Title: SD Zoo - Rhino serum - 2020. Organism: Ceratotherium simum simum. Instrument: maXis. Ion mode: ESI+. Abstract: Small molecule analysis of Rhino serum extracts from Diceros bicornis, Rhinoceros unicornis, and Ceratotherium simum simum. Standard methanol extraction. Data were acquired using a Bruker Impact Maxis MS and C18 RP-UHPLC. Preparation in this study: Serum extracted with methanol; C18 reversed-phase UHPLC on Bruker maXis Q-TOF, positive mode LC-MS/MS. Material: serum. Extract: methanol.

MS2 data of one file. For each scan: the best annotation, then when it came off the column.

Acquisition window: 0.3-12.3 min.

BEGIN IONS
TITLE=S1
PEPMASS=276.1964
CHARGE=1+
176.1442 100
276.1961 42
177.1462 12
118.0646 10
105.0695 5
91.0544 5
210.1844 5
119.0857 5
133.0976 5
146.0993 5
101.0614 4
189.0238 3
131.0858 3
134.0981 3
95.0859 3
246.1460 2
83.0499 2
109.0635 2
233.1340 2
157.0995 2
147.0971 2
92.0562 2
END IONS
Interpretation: Composition C17H26NO2+; not identified further. Estimated probability 0.99. Elutes at 3.9 min.
Peaks: 276.1961 = precursor | 176.1442 = C12H18N+ | 119.0857 = C9H11+ | 118.0646 = C8H8N+ | 105.0695 = C8H9+ | 101.0614 = C5H9O2+ | 91.0544 = C7H7+

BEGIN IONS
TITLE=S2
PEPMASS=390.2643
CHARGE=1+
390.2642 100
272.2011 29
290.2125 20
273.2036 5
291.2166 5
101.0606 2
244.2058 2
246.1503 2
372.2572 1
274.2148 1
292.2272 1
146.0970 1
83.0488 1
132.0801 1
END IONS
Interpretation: Ion C23H36NO4+, likely [M+H]+ of C23H35NO4; structure open. Estimated probability 0.80. Elutes at 4.5 min.
Peaks: 390.2642 = precursor | 290.2125 = C18H28NO2+ | 272.2011 = C18H26NO+ | 246.1503 = C15H20NO2+ | 244.2058 = C17H26N+ | 101.0606 = C5H9O2+

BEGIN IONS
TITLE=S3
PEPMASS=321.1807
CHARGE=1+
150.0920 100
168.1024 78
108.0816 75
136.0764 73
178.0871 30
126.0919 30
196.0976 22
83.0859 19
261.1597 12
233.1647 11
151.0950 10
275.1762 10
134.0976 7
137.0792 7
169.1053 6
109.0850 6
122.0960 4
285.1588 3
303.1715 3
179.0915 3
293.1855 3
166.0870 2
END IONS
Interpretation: Ion C17H25N2O4+, likely [M+H]+ of C17H24N2O4; structure open. Estimated probability 0.91. Elutes at 4.0 min.
Peaks: 275.1762 = C16H23N2O2+ (loss of CH2O2) | 261.1597 = C15H21N2O2+ (loss of C2H4O2) | 233.1647 = C14H21N2O+ (loss of C3H4O3) | 196.0976 = C10H14NO3+ | 178.0871 = C10H12NO2+ | 168.1024 = C9H14NO2+ | 150.0920 = C9H12NO+ | 136.0764 = C8H10NO+ | 134.0976 = C9H12N+ | 126.0919 = C7H12NO+ | 122.0960 = C8H12N+ | 108.0816 = C7H10N+ | 83.0859 = C6H11+

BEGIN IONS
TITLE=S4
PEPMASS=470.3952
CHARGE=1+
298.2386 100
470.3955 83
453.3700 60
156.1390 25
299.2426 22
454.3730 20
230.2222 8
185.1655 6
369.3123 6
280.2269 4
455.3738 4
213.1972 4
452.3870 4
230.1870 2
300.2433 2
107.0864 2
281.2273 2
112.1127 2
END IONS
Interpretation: Best ion formula, uncertain: C26H52N3O4+. Estimated probability 0.60. Elutes at 4.8 min.
Peaks: 470.3955 = precursor | 453.3700 = C26H49N2O4+ (loss of NH3) | 369.3123 = C21H41N2O3+ | 298.2386 = C17H32NO3+ | 280.2269 = C17H30NO2+ | 230.2222 = C12H28N3O+ | 213.1972 = C12H25N2O+ | 185.1655 = C10H21N2O+ | 156.1390 = C9H18NO+

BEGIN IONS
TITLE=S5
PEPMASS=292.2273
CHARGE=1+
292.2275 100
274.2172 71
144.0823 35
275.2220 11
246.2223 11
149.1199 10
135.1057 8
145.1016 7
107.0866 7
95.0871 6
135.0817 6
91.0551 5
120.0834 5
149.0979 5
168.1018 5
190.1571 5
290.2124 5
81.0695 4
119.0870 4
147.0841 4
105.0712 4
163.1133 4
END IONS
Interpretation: Ion C18H30NO2+, likely [M+H]+ of C18H29NO2; structure open. Estimated probability 0.82. Elutes at 4.3 min.
Peaks: 292.2275 = precursor | 274.2172 = C18H28NO+ (loss of H2O) | 246.2223 = C17H28N+ (loss of CH2O2) | 168.1018 = C9H14NO2+ | 163.1133 = C11H15O+ | 149.1199 = C10H15N+• | 149.0979 = C10H13O+ | 145.1016 = C11H13+ | 144.0823 = C10H10N+ | 135.1057 = C9H13N+• | 135.0817 = C9H11O+ | 119.0870 = C9H11+ | 107.0866 = C8H11+ | 105.0712 = C8H9+ | 95.0871 = C7H11+ | 91.0551 = C7H7+ | 81.0695 = C6H9+

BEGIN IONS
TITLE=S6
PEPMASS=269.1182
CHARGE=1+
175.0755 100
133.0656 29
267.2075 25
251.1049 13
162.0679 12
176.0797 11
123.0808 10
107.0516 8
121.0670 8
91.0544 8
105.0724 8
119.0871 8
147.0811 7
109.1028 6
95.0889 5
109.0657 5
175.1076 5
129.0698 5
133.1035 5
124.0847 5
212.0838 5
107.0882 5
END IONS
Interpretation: Composition C17H17O3+; not identified further. Estimated probability 0.97. Elutes at 4.4 min.
Peaks: 175.0755 = C11H11O2+ (loss of C6H6O) | 162.0679 = C10H10O2+• | 147.0811 = C10H11O+ | 133.0656 = C9H9O+ | 129.0698 = C10H9+ | 123.0808 = C8H11O+ | 119.0871 = C9H11+ | 109.0657 = C7H9O+ | 91.0544 = C7H7+
Chance of each structure for C17H18O4 [M+H-H2O]+: Diphenolic acid, CC(CCC(=O)O)(c1ccc(O)cc1)c1ccc(O)cc1 (0.26) | not listed (0.74)

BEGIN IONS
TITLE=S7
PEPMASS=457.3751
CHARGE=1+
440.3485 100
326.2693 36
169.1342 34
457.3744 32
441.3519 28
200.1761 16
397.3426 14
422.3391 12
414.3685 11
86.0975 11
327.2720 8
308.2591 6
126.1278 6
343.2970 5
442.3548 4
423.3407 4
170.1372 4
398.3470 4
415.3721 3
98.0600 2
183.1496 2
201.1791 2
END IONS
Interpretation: Level 4: C24H48N4O4 | [M+H]+. Elutes at 4.5 min.
Peaks: 457.3744 = precursor | 440.3485 = C24H46N3O4+ (loss of NH3) | 422.3391 = C24H44N3O3+ (loss of H2O + NH3) | 414.3685 = C23H48N3O3+ (loss of HNCO) | 397.3426 = C23H45N2O3+ (loss of CH4N2O) | 343.2970 = C19H39N2O3+ | 308.2591 = C19H34NO2+ | 200.1761 = C10H22N3O+ | 169.1342 = C9H17N2O+ | 126.1278 = C8H16N+ | 86.0975 = C5H12N+

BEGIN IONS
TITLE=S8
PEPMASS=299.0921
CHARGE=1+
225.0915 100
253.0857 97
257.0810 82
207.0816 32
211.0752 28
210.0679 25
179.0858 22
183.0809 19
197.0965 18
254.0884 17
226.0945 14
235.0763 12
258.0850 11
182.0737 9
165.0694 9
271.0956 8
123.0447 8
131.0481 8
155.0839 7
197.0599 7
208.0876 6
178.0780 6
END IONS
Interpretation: Composition C17H15O5+; not identified further. Estimated probability 1.00. Elutes at 3.6 min.
Peaks: 257.0810 = C15H13O4+ (loss of C2H2O) | 253.0857 = C16H13O3+ (loss of CH2O2) | 235.0763 = C16H11O2+ (loss of CH2O2 + H2O) | 225.0915 = C15H13O2+ (loss of C2H2O3) | 211.0752 = C14H11O2+ (loss of C3H4O3) | 210.0679 = C14H10O2+• | 207.0816 = C15H11O+ (loss of C2H4O4) | 197.0965 = C14H13O+ | 197.0599 = C13H9O2+ | 183.0809 = C13H11O+ | 179.0858 = C14H11+ | 123.0447 = C7H7O2+

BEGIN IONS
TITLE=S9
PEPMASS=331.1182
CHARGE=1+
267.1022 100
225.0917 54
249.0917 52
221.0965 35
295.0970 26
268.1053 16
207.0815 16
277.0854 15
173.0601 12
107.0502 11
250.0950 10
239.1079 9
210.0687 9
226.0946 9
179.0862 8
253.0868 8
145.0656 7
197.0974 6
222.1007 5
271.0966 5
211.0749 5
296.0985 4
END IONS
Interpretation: Ion C18H19O6+, likely [M+H]+ of C18H18O6; structure open. Estimated probability 1.00. Elutes at 3.8 min.
Peaks: 295.0970 = C18H15O4+ (loss of 2 H2O) | 277.0854 = C18H13O3+ (loss of 3 H2O) | 271.0966 = C16H15O4+ (loss of C2H4O2) | 267.1022 = C17H15O3+ (loss of CH2O2 + H2O) | 253.0868 = C16H13O3+ (loss of C2H6O3) | 249.0917 = C17H13O2+ (loss of CH6O4) | 239.1079 = C16H15O2+ (loss of C2H4O4) | 225.0917 = C15H13O2+ | 221.0965 = C16H13O+ | 207.0815 = C15H11O+ | 197.0974 = C14H13O+ | 179.0862 = C14H11+ | 173.0601 = C11H9O2+ | 145.0656 = C10H9O+ | 107.0502 = C7H7O+

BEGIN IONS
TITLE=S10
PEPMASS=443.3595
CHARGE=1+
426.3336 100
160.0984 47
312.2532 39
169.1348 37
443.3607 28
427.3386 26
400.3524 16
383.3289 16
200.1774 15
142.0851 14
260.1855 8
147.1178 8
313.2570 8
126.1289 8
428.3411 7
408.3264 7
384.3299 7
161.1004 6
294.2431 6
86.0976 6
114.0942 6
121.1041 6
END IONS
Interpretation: Best ion formula, uncertain: C23H47N4O4+. Estimated probability 0.78. Elutes at 4.3 min.
Peaks: 443.3607 = precursor | 426.3336 = C23H44N3O4+ (loss of NH3) | 408.3264 = C23H42N3O3+ (loss of H2O + NH3) | 383.3289 = C22H43N2O3+ (loss of CH4N2O) | 294.2431 = C18H32NO2+ | 200.1774 = C10H22N3O+ | 169.1348 = C9H17N2O+ | 160.0984 = C7H14NO3+ | 147.1178 = C11H15+ | 126.1289 = C8H16N+ | 86.0976 = C5H12N+

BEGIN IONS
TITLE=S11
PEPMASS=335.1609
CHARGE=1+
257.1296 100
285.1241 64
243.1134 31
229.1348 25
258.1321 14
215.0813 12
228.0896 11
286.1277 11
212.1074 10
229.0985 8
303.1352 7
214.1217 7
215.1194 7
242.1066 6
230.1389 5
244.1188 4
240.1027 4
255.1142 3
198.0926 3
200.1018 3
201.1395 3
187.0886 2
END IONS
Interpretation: Ion C17H23N2O5+, likely [M+H]+ of C17H22N2O5; structure open. Estimated probability 0.95. Elutes at 4.0 min.
Peaks: 303.1352 = C16H19N2O4+ (loss of CH4O) | 285.1241 = C16H17N2O3+ (loss of CH6O2) | 257.1296 = C15H17N2O2+ (loss of C2H6O3) | 243.1134 = C14H15N2O2+ (loss of C3H8O3) | 229.1348 = C14H17N2O+ | 229.0985 = C13H13N2O2+ | 228.0896 = C13H12N2O2+• | 215.1194 = C13H15N2O+ | 215.0813 = C12H11N2O2+ | 212.1074 = C14H14NO+

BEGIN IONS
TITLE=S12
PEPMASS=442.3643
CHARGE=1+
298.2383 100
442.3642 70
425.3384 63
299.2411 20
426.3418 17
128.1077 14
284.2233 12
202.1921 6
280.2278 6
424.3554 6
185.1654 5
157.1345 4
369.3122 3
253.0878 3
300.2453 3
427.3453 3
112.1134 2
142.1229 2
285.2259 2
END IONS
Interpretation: Ion C24H48N3O4+, likely [M+H]+ of C24H47N3O4; structure open. Class: Fatty Acyls. Estimated probability 0.86. Elutes at 4.5 min.
Peaks: 442.3642 = precursor | 425.3384 = C24H45N2O4+ (loss of NH3) | 424.3554 = C24H46N3O3+ (loss of H2O) | 298.2383 = C17H32NO3+ | 284.2233 = C16H30NO3+ | 280.2278 = C17H30NO2+ | 202.1921 = C10H24N3O+ | 185.1654 = C10H21N2O+ | 157.1345 = C8H17N2O+ | 128.1077 = C7H14NO+

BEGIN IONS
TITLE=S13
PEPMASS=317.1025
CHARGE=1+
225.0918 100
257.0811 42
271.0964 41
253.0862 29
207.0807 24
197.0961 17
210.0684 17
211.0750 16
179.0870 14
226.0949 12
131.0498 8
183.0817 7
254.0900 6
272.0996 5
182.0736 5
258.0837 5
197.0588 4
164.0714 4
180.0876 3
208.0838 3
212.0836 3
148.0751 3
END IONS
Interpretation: Ion C17H17O6+, likely [M+H]+ of C17H16O6; structure open. Estimated probability 0.95. Elutes at 3.6 min.
Peaks: 271.0964 = C16H15O4+ (loss of CH2O2) | 257.0811 = C15H13O4+ (loss of C2H4O2) | 253.0862 = C16H13O3+ (loss of CH2O2 + H2O) | 225.0918 = C15H13O2+ (loss of C2H4O4) | 211.0750 = C14H11O2+ | 210.0684 = C14H10O2+• | 207.0807 = C15H11O+ | 197.0961 = C14H13O+ | 183.0817 = C13H11O+ | 179.0870 = C14H11+ | 131.0498 = C9H7O+
Chance of each structure for C17H16O6 [M+H]+: O=C(O)Cc1cc(Cc2ccc(O)c(CC(=O)O)c2)ccc1O (0.08) | O=C(O)CCc1ccc(O)c(-c2cc(CC(=O)O)ccc2O)c1 (in silico) (0.03) | not listed (0.89)

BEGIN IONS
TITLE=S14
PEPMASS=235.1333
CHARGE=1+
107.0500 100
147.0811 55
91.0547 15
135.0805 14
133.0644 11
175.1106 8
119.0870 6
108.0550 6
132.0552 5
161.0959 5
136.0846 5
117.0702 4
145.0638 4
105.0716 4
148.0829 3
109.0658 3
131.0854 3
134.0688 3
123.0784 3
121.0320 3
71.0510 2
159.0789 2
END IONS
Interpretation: Composition C14H19O3+; not identified further. Estimated probability 1.00. Elutes at 5.2 min.
Peaks: 161.0959 = C11H13O+ (loss of C3H6O2) | 147.0811 = C10H11O+ (loss of C4H8O2) | 135.0805 = C9H11O+ | 133.0644 = C9H9O+ | 119.0870 = C9H11+ | 117.0702 = C9H9+ | 107.0500 = C7H7O+ | 91.0547 = C7H7+

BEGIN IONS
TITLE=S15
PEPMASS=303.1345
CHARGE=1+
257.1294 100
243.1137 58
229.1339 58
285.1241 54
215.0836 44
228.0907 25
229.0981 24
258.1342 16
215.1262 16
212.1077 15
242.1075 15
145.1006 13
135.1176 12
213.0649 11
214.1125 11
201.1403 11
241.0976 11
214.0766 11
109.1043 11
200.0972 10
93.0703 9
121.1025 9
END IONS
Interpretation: Ion C16H19N2O4+, likely [M+H]+ of C16H18N2O4; structure open. Estimated probability 0.93. Elutes at 4.0 min.
Peaks: 285.1241 = C16H17N2O3+ (loss of H2O) | 257.1294 = C15H17N2O2+ (loss of CH2O2) | 243.1137 = C14H15N2O2+ (loss of C2H4O2) | 242.1075 = C14H14N2O2+• | 241.0976 = C14H13N2O2+ (loss of C2H6O2) | 229.1339 = C14H17N2O+ (loss of C2H2O3) | 229.0981 = C13H13N2O2+ (loss of C3H6O2) | 228.0907 = C13H12N2O2+• | 215.0836 = C12H11N2O2+ (loss of C4H8O2) | 214.1125 = C13H14N2O+• | 212.1077 = C14H14NO+ (loss of C2H5NO3) | 201.1403 = C13H17N2+ | 135.1176 = C10H15+ | 121.1025 = C9H13+ | 93.0703 = C7H9+
Chance of each structure for C16H18N2O4 [M+H]+: C=CC1=C(C)C(=O)NC1=CC1=C(C)C(CCC(=O)O)C(=O)N1 (0.14) | C=CC1=C(C)C(=CC2=C(C)C(CCC(=O)O)C(=O)N2)NC1=O (0.13) | not listed (0.73)

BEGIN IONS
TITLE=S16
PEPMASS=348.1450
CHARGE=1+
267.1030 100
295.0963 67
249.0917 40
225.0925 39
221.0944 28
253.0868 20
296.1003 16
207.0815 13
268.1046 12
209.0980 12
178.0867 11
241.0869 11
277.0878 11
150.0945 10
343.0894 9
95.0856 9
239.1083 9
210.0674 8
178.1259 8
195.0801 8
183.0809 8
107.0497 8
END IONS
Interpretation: Ion C18H22NO6+, likely [M+NH4]+ of C18H18O6; structure open. Estimated probability 0.95. Elutes at 3.8 min.
Peaks: 295.0963 = C18H15O4+ (loss of 2 H2O + NH3) | 277.0878 = C18H13O3+ (loss of H9NO3) | 267.1030 = C17H15O3+ (loss of CH7NO3) | 253.0868 = C16H13O3+ (loss of C2H9NO3) | 249.0917 = C17H13O2+ (loss of CH9NO4) | 241.0869 = C15H13O3+ | 239.1083 = C16H15O2+ | 225.0925 = C15H13O2+ | 209.0980 = C15H13O+ | 207.0815 = C15H11O+ | 195.0801 = C14H11O+ | 183.0809 = C13H11O+ | 178.0867 = C10H12NO2+ | 107.0497 = C7H7O+ | 95.0856 = C7H11+

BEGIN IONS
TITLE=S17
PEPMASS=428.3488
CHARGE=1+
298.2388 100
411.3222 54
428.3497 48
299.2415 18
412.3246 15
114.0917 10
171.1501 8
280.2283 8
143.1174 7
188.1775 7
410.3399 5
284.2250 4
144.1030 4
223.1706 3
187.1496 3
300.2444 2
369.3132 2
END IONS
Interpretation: Best ion formula, uncertain: C23H46N3O4+. Estimated probability 0.82. Elutes at 4.3 min.
Peaks: 428.3497 = precursor | 411.3222 = C23H43N2O4+ (loss of NH3) | 410.3399 = C23H44N3O3+ (loss of H2O) | 298.2388 = C17H32NO3+ | 284.2250 = C16H30NO3+ | 280.2283 = C17H30NO2+ | 188.1775 = C9H22N3O+ | 171.1501 = C9H19N2O+ | 114.0917 = C6H12NO+
Chance of each structure for C23H45N3O4 [M+H]+: CC(=O)NCCCCNCCCNC(=O)CCCCCCCCCCCCC(=O)O (in silico) (0.18) | not listed (0.82)

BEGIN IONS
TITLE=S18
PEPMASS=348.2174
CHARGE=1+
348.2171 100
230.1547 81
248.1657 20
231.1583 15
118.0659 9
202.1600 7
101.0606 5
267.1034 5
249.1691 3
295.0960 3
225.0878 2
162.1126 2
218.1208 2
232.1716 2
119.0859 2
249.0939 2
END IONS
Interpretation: Composition C20H30NO4+; not identified further. Estimated probability 0.99. Elutes at 3.8 min.
Peaks: 348.2171 = precursor | 248.1657 = C15H22NO2+ | 230.1547 = C15H20NO+ | 202.1600 = C14H20N+ | 118.0659 = C8H8N+ | 101.0606 = C5H9O2+

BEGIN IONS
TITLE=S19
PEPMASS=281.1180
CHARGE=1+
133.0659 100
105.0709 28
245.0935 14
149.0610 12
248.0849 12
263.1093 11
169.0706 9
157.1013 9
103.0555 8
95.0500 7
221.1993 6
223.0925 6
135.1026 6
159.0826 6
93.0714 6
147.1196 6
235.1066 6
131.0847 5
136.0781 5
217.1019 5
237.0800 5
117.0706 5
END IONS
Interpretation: Composition C18H17O3+; not identified further. Class: Furanoid lignans. Estimated probability 1.00. Elutes at 4.5 min.
Peaks: 263.1093 = C18H15O2+ (loss of H2O) | 248.0849 = C17H12O2+• | 217.1019 = C17H13+ (loss of CH2O2 + H2O) | 157.1013 = C12H13+ | 149.0610 = C9H9O2+ | 133.0659 = C9H9O+ | 117.0706 = C9H9+ | 105.0709 = C8H9+ | 103.0555 = C8H7+ | 95.0500 = C6H7O+ | 93.0714 = C7H9+

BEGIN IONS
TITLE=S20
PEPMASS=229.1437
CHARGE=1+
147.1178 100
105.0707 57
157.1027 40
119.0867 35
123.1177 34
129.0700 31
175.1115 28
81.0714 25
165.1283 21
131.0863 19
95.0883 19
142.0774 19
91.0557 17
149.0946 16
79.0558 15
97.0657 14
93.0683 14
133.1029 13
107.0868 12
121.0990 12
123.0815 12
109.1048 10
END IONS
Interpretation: Ion C12H21O4+, likely [M+H]+ of C12H20O4; structure open. Estimated probability 0.89. Elutes at 4.3 min.
Peaks: 175.1115 = C12H15O+ (loss of 3 H2O) | 165.1283 = C11H17O+ (loss of CH2O2 + H2O) | 157.1027 = C12H13+ (loss of H8O4) | 147.1178 = C11H15+ (loss of CH6O4) | 142.0774 = C11H10+• | 133.1029 = C10H13+ (loss of C2H8O4) | 131.0863 = C10H11+ (loss of C2H10O4) | 129.0700 = C10H9+ | 123.1177 = C9H15+ | 123.0815 = C8H11O+ | 119.0867 = C9H11+ | 107.0868 = C8H11+ | 105.0707 = C8H9+ | 97.0657 = C6H9O+ | 91.0557 = C7H7+ | 81.0714 = C6H9+

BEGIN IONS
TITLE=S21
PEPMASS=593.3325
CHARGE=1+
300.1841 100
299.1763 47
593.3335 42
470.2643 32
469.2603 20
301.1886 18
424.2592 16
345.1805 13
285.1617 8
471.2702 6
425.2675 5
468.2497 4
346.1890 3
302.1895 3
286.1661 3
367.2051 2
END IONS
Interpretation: Ion C33H45N4O6+, likely [M+H]+ of C33H44N4O6; structure open. Estimated probability 0.97. Elutes at 4.4 min.
Peaks: 593.3335 = precursor | 470.2643 = C26H36N3O5+ | 469.2603 = C28H37O6+ | 425.2675 = C22H37N2O6+ | 299.1763 = C18H23N2O2+ | 285.1617 = C17H21N2O2+
Chance of each structure for C33H44N4O6 [M+H]+: Urobilinogen, CCC1=C(C)C(Cc2[nH]c(Cc3[nH]c(CC4NC(=O)C(C)=C4CC)c(C)c3CCC(=O)O)c(CCC(=O)O)c2C)NC1=O (0.49) | CCC=C(C)C(Cc1[nH]c(C=C2N=C(CC3NC(=O)C(C)=C3CC)C(C)=C2CCC(=O)O)c(CCC(=O)O)c1C)NC=O (0.04) | not listed (0.47)

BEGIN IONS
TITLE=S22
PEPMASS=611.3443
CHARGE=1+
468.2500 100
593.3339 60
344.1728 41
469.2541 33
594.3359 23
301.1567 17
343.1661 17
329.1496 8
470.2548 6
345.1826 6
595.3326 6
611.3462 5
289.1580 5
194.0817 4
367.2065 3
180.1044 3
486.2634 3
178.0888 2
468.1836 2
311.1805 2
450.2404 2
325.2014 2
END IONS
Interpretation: Ion C33H47N4O7+, likely [M+H]+ of C33H46N4O7; structure open. Class: Tetrapyrroles and derivatives. Estimated probability 0.98. Elutes at 4.1 min.
Peaks: 611.3462 = precursor | 593.3339 = C33H45N4O6+ (loss of H2O) | 468.2500 = C26H34N3O5+ | 345.1826 = C19H25N2O4+ | 344.1728 = C16H26NO7+ | 343.1661 = C19H23N2O4+ | 301.1567 = C17H21N2O3+ | 289.1580 = C16H21N2O3+
Chance of each structure for C33H46N4O7 [M+H]+: CCC1C(C=C2NC(Cc3[nH]c(CC4NC(=O)C(C(C)O)=C4C)c(C)c3CCC(=O)O)=C(CCC(=O)O)C2C)NC(=O)C1C (0.06) | CC=C1C(O)NC(Cc2[nH]c(C=c3[nH]c(=C(O)C4NC(=O)C(C)C4CC)c(C)c3CCC(=O)O)c(CCC(=O)O)c2C)C1C (0.06) | not listed (0.88)

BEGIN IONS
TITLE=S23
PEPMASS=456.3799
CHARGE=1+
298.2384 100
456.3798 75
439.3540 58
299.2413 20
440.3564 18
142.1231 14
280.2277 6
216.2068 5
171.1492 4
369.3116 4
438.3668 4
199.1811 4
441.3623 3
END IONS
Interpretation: Ion C25H50N3O4+, likely [M+H]+ of C25H49N3O4; structure open. Class: Fatty Acyls. Estimated probability 0.86. Elutes at 4.6 min.
Peaks: 456.3798 = precursor | 439.3540 = C25H47N2O4+ (loss of NH3) | 369.3116 = C21H41N2O3+ (loss of C4H9NO) | 298.2384 = C17H32NO3+ | 280.2277 = C17H30NO2+ | 216.2068 = C11H26N3O+ | 171.1492 = C9H19N2O+ | 142.1231 = C8H16NO+

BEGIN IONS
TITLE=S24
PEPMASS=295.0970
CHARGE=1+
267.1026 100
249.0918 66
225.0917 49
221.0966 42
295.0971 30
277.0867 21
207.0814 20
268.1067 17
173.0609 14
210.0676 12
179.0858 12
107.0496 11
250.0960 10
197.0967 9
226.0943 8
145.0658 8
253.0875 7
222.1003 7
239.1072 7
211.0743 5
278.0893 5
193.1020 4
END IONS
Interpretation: Composition C18H15O4+; not identified further. Estimated probability 1.00. Elutes at 3.8 min.
Peaks: 295.0971 = precursor | 277.0867 = C18H13O3+ (loss of H2O) | 267.1026 = C17H15O3+ (loss of CO) | 253.0875 = C16H13O3+ (loss of C2H2O) | 249.0918 = C17H13O2+ (loss of CH2O2) | 239.1072 = C16H15O2+ (loss of C2O2) | 225.0917 = C15H13O2+ (loss of C3H2O2) | 221.0966 = C16H13O+ (loss of C2H2O3) | 210.0676 = C14H10O2+• | 207.0814 = C15H11O+ (loss of C3H4O3) | 197.0967 = C14H13O+ (loss of C4H2O3) | 193.1020 = C15H13+ | 179.0858 = C14H11+ | 173.0609 = C11H9O2+ | 145.0658 = C10H9O+ | 107.0496 = C7H7O+
